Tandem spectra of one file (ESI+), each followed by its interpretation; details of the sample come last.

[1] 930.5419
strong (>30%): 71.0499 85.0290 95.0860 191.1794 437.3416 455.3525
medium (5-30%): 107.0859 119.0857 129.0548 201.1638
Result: C47H80NO17+; most likely C47H76O17 as [M+NH4]+. No structure assigned. CE 27.5.
Annotated peaks: 455.3525 = C30H47O3+; 437.3416 = C30H45O2+; 201.1638 = C15H21+; 191.1794 = C14H23+; 129.0548 = C6H9O3+; 119.0857 = C9H11+; 107.0859 = C8H11+; 95.0860 = C7H11+; 85.0290 = C4H5O2+; 71.0499 = C4H7O+

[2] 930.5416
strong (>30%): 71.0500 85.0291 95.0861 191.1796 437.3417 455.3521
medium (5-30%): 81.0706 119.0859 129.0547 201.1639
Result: C47H80NO17+; most likely C47H76O17 as [M+NH4]+. No structure assigned. CE 27.5.
Annotated peaks: 455.3521 = C30H47O3+; 437.3417 = C30H45O2+; 201.1639 = C15H21+; 191.1796 = C14H23+; 129.0547 = C6H9O3+; 119.0859 = C9H11+; 95.0861 = C7H11+; 85.0291 = C4H5O2+; 81.0706 = C6H9+; 71.0500 = C4H7O+

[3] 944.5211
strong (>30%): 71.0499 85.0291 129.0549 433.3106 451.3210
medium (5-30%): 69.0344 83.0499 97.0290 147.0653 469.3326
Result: C47H78NO18+; most likely C47H74O18 as [M+NH4]+. No structure assigned. CE 27.5.
Annotated peaks: 469.3326 = C30H45O4+; 451.3210 = C30H43O3+; 433.3106 = C30H41O2+; 147.0653 = C6H11O4+; 129.0549 = C6H9O3+; 97.0290 = C5H5O2+; 85.0291 = C4H5O2+; 83.0499 = C5H7O+; 71.0499 = C4H7O+; 69.0344 = C4H5O+

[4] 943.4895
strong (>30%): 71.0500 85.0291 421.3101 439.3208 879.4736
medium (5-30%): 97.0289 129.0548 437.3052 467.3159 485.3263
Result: Composition C47H75O19+; not identified further. CE 27.5.
Annotated peaks: 879.4736 = C46H71O16+ (loss of CH2O2 + H2O); 485.3263 = C30H45O5+; 467.3159 = C30H43O4+; 439.3208 = C29H43O3+; 437.3052 = C29H41O3+; 421.3101 = C29H41O2+; 129.0548 = C6H9O3+; 97.0289 = C5H5O2+; 85.0291 = C4H5O2+; 71.0500 = C4H7O+

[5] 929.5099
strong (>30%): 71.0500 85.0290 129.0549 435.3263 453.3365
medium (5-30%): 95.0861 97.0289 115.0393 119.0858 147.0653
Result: Composition C47H77O18+; not identified further. CE 27.5.
Annotated peaks: 453.3365 = C30H45O3+; 435.3263 = C30H43O2+; 147.0653 = C6H11O4+; 129.0549 = C6H9O3+; 119.0858 = C9H11+; 115.0393 = C5H7O3+; 97.0289 = C5H5O2+; 95.0861 = C7H11+; 85.0290 = C4H5O2+; 71.0500 = C4H7O+

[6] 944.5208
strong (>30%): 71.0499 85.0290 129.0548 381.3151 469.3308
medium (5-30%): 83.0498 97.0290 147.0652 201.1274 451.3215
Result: C47H78NO18+; most likely C47H74O18 as [M+NH4]+. No structure assigned. CE 27.5.
Annotated peaks: 451.3215 = C30H43O3+; 381.3151 = C27H41O+; 201.1274 = C14H17O+; 147.0652 = C6H11O4+; 129.0548 = C6H9O3+; 97.0290 = C5H5O2+; 85.0290 = C4H5O2+; 83.0498 = C5H7O+; 71.0499 = C4H7O+

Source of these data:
Species named by the depositors: Ilex latifolia
MS platform: Q Exactive
Project: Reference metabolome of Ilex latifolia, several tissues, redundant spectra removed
